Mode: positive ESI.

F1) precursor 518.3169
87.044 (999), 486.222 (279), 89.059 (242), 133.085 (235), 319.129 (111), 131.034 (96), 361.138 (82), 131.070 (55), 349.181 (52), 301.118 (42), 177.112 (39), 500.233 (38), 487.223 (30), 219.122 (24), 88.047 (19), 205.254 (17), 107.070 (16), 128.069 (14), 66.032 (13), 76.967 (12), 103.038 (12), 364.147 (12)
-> Ion C22H48NO12+, likely [M+NH4]+ of C22H44O12; structure open. RT 4.5 min.
Fragment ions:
131.070 C6H11O3+
131.034 C5H7O4+
89.059 C4H9O2+
87.044 C4H7O2+
Chance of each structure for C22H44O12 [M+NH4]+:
COC(=O)CCOCCOCCOCCOCCOCCOCCOCCOCCOCCO 0.28
CC(=O)OCCOCCOCCOCCOCCOCCOCCOCCOCCOCCO (in silico) 0.06
other 0.66

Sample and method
Source given for the study: environmental samples
MS platform: LTQ Orbitrap Elite
Sample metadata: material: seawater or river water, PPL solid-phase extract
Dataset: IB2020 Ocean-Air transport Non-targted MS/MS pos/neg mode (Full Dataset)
